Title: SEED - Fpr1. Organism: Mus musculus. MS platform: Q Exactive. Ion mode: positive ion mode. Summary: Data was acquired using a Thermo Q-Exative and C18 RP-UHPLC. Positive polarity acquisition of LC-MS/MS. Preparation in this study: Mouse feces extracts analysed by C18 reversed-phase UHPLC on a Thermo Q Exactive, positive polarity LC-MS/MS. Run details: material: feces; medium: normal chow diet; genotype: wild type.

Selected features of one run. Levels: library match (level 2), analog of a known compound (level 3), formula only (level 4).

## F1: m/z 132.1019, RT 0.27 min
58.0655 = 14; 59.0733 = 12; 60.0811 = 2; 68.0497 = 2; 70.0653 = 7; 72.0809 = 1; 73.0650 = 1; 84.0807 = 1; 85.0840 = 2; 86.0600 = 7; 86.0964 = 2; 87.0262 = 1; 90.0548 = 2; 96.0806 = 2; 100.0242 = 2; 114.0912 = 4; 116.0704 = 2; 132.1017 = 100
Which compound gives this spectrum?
C6H14NO2+; most likely C6H13NO2 as [M+H]+. No structure assigned.
Structure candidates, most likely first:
- 0.06 Leucine, CC(C)CC(N)C(=O)O as [M+H]+
- 0.04 Alanine betaine, CC(C(=O)[O-])[N+](C)(C)C as [M+H]+
- 0.03 2-hydroxy-4,4-dimethylmorpholin-4-ium, C[N+]1(C)CCOC(O)C1 as [M]+
- 0.87 other
Peak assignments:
- m/z 58.0655 C3H8N+ (loss of C3H6O2)
- m/z 60.0811 C3H10N+ (loss of C3H4O2)
- m/z 68.0497 C4H6N+ (loss of C2H8O2)
- m/z 70.0653 C4H8N+ (loss of C2H6O2)
- m/z 72.0809 C4H10N+ (loss of C2H4O2)
- m/z 73.0650 C4H9O+ (loss of C2H5NO)
- m/z 84.0807 C5H10N+ (loss of CH4O2)
- m/z 86.0600 C4H8NO+ (loss of C2H6O)
- m/z 86.0964 C5H12N+ (loss of CH2O2)
- m/z 90.0548 C3H8NO2+ (loss of C3H6)
- m/z 96.0806 C6H10N+ (loss of 2 H2O)
- m/z 114.0912 C6H12NO+ (loss of H2O)
- m/z 116.0704 C5H10NO2+ (loss of CH4)
- m/z 132.1017 C6H14NO2+ (precursor)

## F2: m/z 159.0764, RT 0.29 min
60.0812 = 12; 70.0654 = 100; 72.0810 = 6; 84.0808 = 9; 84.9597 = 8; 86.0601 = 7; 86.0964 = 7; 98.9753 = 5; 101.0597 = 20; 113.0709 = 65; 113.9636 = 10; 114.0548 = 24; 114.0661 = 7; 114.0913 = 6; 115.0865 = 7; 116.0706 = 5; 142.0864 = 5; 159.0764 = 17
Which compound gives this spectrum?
The ion is C6H11N2O3+.
Peak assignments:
- m/z 60.0812 C3H10N+ (loss of C3HNO3)
- m/z 70.0654 C4H8N+ (loss of C2H3NO3)
- m/z 72.0810 C4H10N+ (loss of C2HNO3)
- m/z 84.0808 C5H10N+ (loss of CHNO3)
- m/z 86.0601 C4H8NO+ (loss of C2H3NO2)
- m/z 101.0597 C5H9O2+ (loss of CH2N2O)
- m/z 113.0709 C5H9N2O+ (loss of CH2O2)
- m/z 114.0548 C5H8NO2+ (loss of CH3NO)
- m/z 115.0865 C5H11N2O+ (loss of CO2)
- m/z 116.0706 C5H10NO2+ (loss of HNCO)
- m/z 159.0764 C6H11N2O3+ (precursor)

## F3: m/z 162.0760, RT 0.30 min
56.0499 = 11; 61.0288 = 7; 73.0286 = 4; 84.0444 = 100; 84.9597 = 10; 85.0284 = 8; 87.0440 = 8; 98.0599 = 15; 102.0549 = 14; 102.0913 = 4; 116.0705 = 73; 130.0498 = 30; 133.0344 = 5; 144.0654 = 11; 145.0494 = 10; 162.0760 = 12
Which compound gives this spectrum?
C6H11NO4, [M+H]+: Glutamic acid gamma methyl ester or an isomer (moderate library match). COC(=O)CCC(N)C(=O)O.
Peak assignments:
- m/z 56.0499 C3H6N+ (loss of C3H6O4)
- m/z 84.0444 C4H6NO+ (loss of C2H6O3)
- m/z 85.0284 C4H5O2+ (loss of C2H7NO2)
- m/z 98.0599 C5H8NO+ (loss of CH2O2 + H2O)
- m/z 102.0549 C4H8NO2+ (loss of C2H4O2)
- m/z 116.0705 C5H10NO2+ (loss of CH2O2)
- m/z 130.0498 C5H8NO3+ (loss of CH4O)
- m/z 144.0654 C6H10NO3+ (loss of H2O)
- m/z 145.0494 C6H9O4+ (loss of NH3)
- m/z 162.0760 C6H12NO4+ (precursor)

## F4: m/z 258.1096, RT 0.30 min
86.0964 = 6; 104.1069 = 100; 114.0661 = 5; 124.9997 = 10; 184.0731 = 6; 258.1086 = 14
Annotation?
[M]+, C8H21NO6P, C[N+](C)(C)CCOP(=O)(O)OCC(O)CO, Glycero-3-phosphocholine [level 2].
Peak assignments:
- m/z 86.0964 C5H12N+ (loss of C3H9O6P)
- m/z 104.1069 C5H14NO+ (loss of C3H7O5P)
- m/z 124.9997 C2H6O4P+ (loss of C6H15NO2)
- m/z 184.0731 C5H15NO4P+ (loss of C3H6O2)
- m/z 258.1086 C8H21NO6P+ (precursor)

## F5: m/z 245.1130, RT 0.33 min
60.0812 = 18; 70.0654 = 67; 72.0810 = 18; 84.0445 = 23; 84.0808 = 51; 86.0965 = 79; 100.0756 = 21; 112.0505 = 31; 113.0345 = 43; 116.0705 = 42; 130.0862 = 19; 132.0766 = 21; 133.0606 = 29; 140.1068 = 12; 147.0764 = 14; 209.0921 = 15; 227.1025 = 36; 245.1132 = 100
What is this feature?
C10H17N2O5+; most likely C10H16N2O5 as [M+H]+. No structure assigned.
Structure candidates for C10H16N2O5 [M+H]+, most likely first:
- 0.11 Prolylglutamic acid, O=C(O)CCC(NC(=O)C1CCCN1)C(=O)O
- 0.06 Glu-Pro, NC(CCC(=O)O)C(=O)N1CCCC1C(=O)O
- 0.83 other
Peak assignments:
- m/z 60.0812 C3H10N+ (loss of C7H7NO5)
- m/z 70.0654 C4H8N+ (loss of C6H9NO5)
- m/z 72.0810 C4H10N+ (loss of C6H7NO5)
- m/z 84.0445 C4H6NO+ (loss of C6H11NO4)
- m/z 84.0808 C5H10N+ (loss of C5H7NO5)
- m/z 86.0965 C5H12N+ (loss of C5H5NO5)
- m/z 100.0756 C5H10NO+ (loss of C5H7NO4)
- m/z 113.0345 C4H5N2O2+ (loss of C6H12O3)
- m/z 116.0705 C5H10NO2+ (loss of C5H7NO3)
- m/z 130.0862 C6H12NO2+ (loss of C4H5NO3)
- m/z 133.0606 C4H9N2O3+ (loss of C6H8O2)
- m/z 140.1068 C8H14NO+ (loss of C2H3NO4)
- m/z 147.0764 C5H11N2O3+ (loss of C5H6O2)
- m/z 209.0921 C10H13N2O3+ (loss of 2 H2O)
- m/z 227.1025 C10H15N2O4+ (loss of H2O)
- m/z 245.1132 C10H17N2O5+ (precursor)

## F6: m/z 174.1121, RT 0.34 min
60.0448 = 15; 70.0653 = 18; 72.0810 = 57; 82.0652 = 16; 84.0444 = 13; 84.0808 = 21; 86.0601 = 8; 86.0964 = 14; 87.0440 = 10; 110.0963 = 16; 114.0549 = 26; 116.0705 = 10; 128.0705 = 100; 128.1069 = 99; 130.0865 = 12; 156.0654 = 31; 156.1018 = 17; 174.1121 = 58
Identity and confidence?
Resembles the [M+H]+ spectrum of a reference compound (CCC=CC(=O)NC(C(=O)O)C(C)C, m/z 200.1281); the precursor differs by -C2H2. Formula C8H15NO3, [M+H]+. The scaffold is a hypothesis.
Peak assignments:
- m/z 60.0448 C2H6NO+ (loss of C6H10O2)
- m/z 70.0653 C4H8N+ (loss of C4H8O3)
- m/z 72.0810 C4H10N+ (loss of C4H6O3)
- m/z 82.0652 C5H8N+ (loss of C3H8O3)
- m/z 84.0444 C4H6NO+ (loss of C4H10O2)
- m/z 84.0808 C5H10N+ (loss of C3H6O3)
- m/z 86.0601 C4H8NO+ (loss of C4H8O2)
- m/z 86.0964 C5H12N+ (loss of C3H4O3)
- m/z 114.0549 C5H8NO2+ (loss of C3H8O)
- m/z 116.0705 C5H10NO2+ (loss of C3H6O)
- m/z 128.0705 C6H10NO2+ (loss of C2H6O)
- m/z 128.1069 C7H14NO+ (loss of CH2O2)
- m/z 130.0865 C6H12NO2+ (loss of C2H4O)
- m/z 156.1018 C8H14NO2+ (loss of H2O)
- m/z 174.1121 C8H16NO3+ (precursor)

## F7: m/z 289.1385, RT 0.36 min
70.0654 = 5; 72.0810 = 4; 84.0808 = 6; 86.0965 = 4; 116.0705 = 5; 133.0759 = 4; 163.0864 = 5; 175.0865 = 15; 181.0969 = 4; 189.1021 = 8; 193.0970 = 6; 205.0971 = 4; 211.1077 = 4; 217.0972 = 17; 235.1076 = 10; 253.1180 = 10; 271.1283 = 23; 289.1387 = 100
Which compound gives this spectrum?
C12H21N2O6+; most likely C12H20N2O6 as [M+H]+. No structure assigned. Likely class: Diazines.
Structure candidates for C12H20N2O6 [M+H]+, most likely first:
- 0.09 4-[6-(2,3,4-trihydroxybutyl)pyrazin-2-yl]butane-1,2,3-triol, OCC(O)C(O)Cc1cncc(CC(O)C(O)CO)n1
- 0.08 4-[5-(2,3,4-trihydroxybutyl)pyrazin-2-yl]butane-1,2,3-triol, OCC(O)C(O)Cc1cnc(CC(O)C(O)CO)cn1 (in silico)
- 0.04 1-[5-(3,4-dihydroxybutyl)pyrazin-2-yl]butane-1,2,3,4-tetrol, OCC(O)CCc1cnc(C(O)C(O)C(O)CO)cn1
- 0.79 other
Peak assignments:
- m/z 70.0654 C4H8N+
- m/z 72.0810 C4H10N+
- m/z 84.0808 C5H10N+
- m/z 86.0965 C5H12N+
- m/z 116.0705 C5H10NO2+ (loss of C7H11NO4)
- m/z 133.0759 C8H9N2+ (loss of C4H12O6)
- m/z 163.0864 C9H11N2O+ (loss of C3H10O5)
- m/z 175.0865 C10H11N2O+ (loss of C2H10O5)
- m/z 181.0969 C9H13N2O2+ (loss of C3H8O4)
- m/z 189.1021 C11H13N2O+ (loss of CH8O5)
- m/z 193.0970 C10H13N2O2+ (loss of C2H8O4)
- m/z 205.0971 C11H13N2O2+ (loss of CH8O4)
- m/z 211.1077 C10H15N2O3+ (loss of C2H6O3)
- m/z 217.0972 C12H13N2O2+ (loss of H8O4)
- m/z 235.1076 C12H15N2O3+ (loss of 3 H2O)
- m/z 253.1180 C12H17N2O4+ (loss of 2 H2O)
- m/z 271.1283 C12H19N2O5+ (loss of H2O)
- m/z 289.1387 C12H21N2O6+ (precursor)

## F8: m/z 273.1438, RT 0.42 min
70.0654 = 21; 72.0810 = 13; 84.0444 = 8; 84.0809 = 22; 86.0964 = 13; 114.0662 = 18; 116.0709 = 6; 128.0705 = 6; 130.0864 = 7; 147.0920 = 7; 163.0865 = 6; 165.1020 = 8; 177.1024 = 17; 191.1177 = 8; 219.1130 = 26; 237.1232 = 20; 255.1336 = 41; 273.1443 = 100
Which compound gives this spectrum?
C12H21N2O5+; most likely C12H20N2O5 as [M+H]+. No structure assigned.
Peak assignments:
- m/z 70.0654 C4H8N+
- m/z 72.0810 C4H10N+
- m/z 84.0444 C4H6NO+ (loss of C8H15NO4)
- m/z 84.0809 C5H10N+ (loss of C7H11NO5)
- m/z 86.0964 C5H12N+ (loss of C7H9NO5)
- m/z 116.0709 C5H10NO2+ (loss of C7H11NO3)
- m/z 128.0705 C6H10NO2+ (loss of C6H11NO3)
- m/z 130.0864 C6H12NO2+ (loss of C6H9NO3)
- m/z 147.0920 C9H11N2+ (loss of C3H10O5)
- m/z 163.0865 C9H11N2O+ (loss of C3H10O4)
- m/z 165.1020 C9H13N2O+ (loss of C3H8O4)
- m/z 177.1024 C10H13N2O+ (loss of C2H8O4)
- m/z 191.1177 C11H15N2O+ (loss of CH6O4)
- m/z 219.1130 C12H15N2O2+ (loss of 3 H2O)
- m/z 237.1232 C12H17N2O3+ (loss of 2 H2O)
- m/z 255.1336 C12H19N2O4+ (loss of H2O)
- m/z 273.1443 C12H21N2O5+ (precursor)

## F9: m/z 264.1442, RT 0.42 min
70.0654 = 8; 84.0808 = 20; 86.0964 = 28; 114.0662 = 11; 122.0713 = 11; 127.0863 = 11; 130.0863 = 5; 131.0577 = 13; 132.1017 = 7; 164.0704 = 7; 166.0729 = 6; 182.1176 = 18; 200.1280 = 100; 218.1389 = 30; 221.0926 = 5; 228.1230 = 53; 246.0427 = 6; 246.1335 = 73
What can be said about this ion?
C11H22NO6+; most likely C11H21NO6 as [M+H]+. No structure assigned.
Structure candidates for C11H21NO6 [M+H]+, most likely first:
- 0.42 CC(C)CC(NCC(=O)C(O)C(O)CO)C(=O)O
- 0.06 CC(C)CC(NCC1(O)OCC(O)C1O)C(=O)O (in silico)
- 0.04 CCC(C)C(NCC(=O)C(O)C(O)CO)C(=O)O
- 0.48 other
Peak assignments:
- m/z 70.0654 C4H8N+ (loss of C7H14O6)
- m/z 84.0808 C5H10N+ (loss of C6H12O6)
- m/z 86.0964 C5H12N+ (loss of C6H10O6)
- m/z 130.0863 C6H12NO2+ (loss of C5H10O4)
- m/z 132.1017 C6H14NO2+ (loss of C5H8O4)
- m/z 164.0704 C9H10NO2+ (loss of C2H12O4)
- m/z 182.1176 C10H16NO2+ (loss of CH6O4)
- m/z 200.1280 C10H18NO3+ (loss of CH2O2 + H2O)
- m/z 218.1389 C10H20NO4+ (loss of CH2O2)
- m/z 228.1230 C11H18NO4+ (loss of 2 H2O)
- m/z 246.1335 C11H20NO5+ (loss of H2O)

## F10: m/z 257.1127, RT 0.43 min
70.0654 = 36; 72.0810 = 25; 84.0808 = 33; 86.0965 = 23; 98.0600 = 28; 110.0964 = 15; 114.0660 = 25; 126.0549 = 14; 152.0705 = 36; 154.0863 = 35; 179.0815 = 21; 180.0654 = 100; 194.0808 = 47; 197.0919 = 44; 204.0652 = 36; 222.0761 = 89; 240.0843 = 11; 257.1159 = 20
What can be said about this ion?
Ion formula probably C11H17N2O5+.
Structure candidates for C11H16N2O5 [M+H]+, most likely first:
- 0.10 NC(=O)CCC(NCc1ccc(CO)o1)C(=O)O
- 0.90 other
Peak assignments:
- m/z 70.0654 C4H8N+ (loss of C7H9NO5)
- m/z 72.0810 C4H10N+ (loss of C7H7NO5)
- m/z 84.0808 C5H10N+ (loss of C6H7NO5)
- m/z 86.0965 C5H12N+ (loss of C6H5NO5)
- m/z 98.0600 C5H8NO+ (loss of C6H9NO4)
- m/z 110.0964 C7H12N+ (loss of C4H5NO5)
- m/z 126.0549 C6H8NO2+ (loss of C5H9NO3)
- m/z 152.0705 C8H10NO2+ (loss of C3H7NO3)
- m/z 154.0863 C8H12NO2+ (loss of C3H5NO3)
- m/z 179.0815 C9H11N2O2+ (loss of C2H6O3)
- m/z 180.0654 C9H10NO3+ (loss of C2H7NO2)
- m/z 194.0808 C10H12NO3+ (loss of CH5NO2)
- m/z 197.0919 C9H13N2O3+ (loss of C2H4O2)
- m/z 204.0652 C11H10NO3+ (loss of 2 H2O + NH3)
- m/z 222.0761 C11H12NO4+ (loss of H2O + NH3)
- m/z 257.1159 C11H17N2O5+ (precursor)

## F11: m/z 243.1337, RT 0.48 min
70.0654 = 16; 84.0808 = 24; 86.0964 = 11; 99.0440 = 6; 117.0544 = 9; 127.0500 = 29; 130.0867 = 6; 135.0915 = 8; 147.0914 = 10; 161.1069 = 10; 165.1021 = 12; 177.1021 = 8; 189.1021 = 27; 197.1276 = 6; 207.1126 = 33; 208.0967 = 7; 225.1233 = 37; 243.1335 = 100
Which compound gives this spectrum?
The ion is C11H19N2O4+.
Peak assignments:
- m/z 70.0654 C4H8N+ (loss of C7H11NO4)
- m/z 84.0808 C5H10N+ (loss of C6H9NO4)
- m/z 86.0964 C5H12N+ (loss of C6H7NO4)
- m/z 99.0440 C5H7O2+ (loss of C6H12N2O2)
- m/z 117.0544 C5H9O3+ (loss of C6H10N2O)
- m/z 127.0500 C5H7N2O2+ (loss of C6H12O2)
- m/z 130.0867 C6H12NO2+ (loss of C5H7NO2)
- m/z 135.0915 C8H11N2+ (loss of C3H8O4)
- m/z 147.0914 C9H11N2+ (loss of C2H8O4)
- m/z 161.1069 C10H13N2+ (loss of CH6O4)
- m/z 165.1021 C9H13N2O+ (loss of C2H6O3)
- m/z 177.1021 C10H13N2O+ (loss of CH6O3)
- m/z 189.1021 C11H13N2O+ (loss of 3 H2O)
- m/z 197.1276 C10H17N2O2+ (loss of CH2O2)
- m/z 207.1126 C11H15N2O2+ (loss of 2 H2O)
- m/z 208.0967 C11H14NO3+ (loss of H2O + NH3)
- m/z 225.1233 C11H17N2O3+ (loss of H2O)
- m/z 243.1335 C11H19N2O4+ (precursor)

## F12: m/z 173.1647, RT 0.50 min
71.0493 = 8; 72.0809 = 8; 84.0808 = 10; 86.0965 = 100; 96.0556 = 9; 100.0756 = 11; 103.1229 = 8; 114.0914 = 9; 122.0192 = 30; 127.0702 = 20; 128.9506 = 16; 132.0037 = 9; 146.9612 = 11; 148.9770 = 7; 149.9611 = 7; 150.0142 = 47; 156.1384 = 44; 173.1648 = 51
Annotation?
C9H21N2O+; most likely C9H20N2O as [M+H]+. No structure assigned.
Peak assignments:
- m/z 71.0493 C4H7O+ (loss of C5H14N2)
- m/z 72.0809 C4H10N+ (loss of C5H11NO)
- m/z 84.0808 C5H10N+ (loss of C4H11NO)
- m/z 86.0965 C5H12N+ (loss of C4H9NO)
- m/z 100.0756 C5H10NO+ (loss of C4H11N)
- m/z 103.1229 C5H15N2+ (loss of C4H6O)
- m/z 114.0914 C6H12NO+ (loss of C3H9N)
- m/z 156.1384 C9H18NO+ (loss of NH3)
- m/z 173.1648 C9H21N2O+ (precursor)
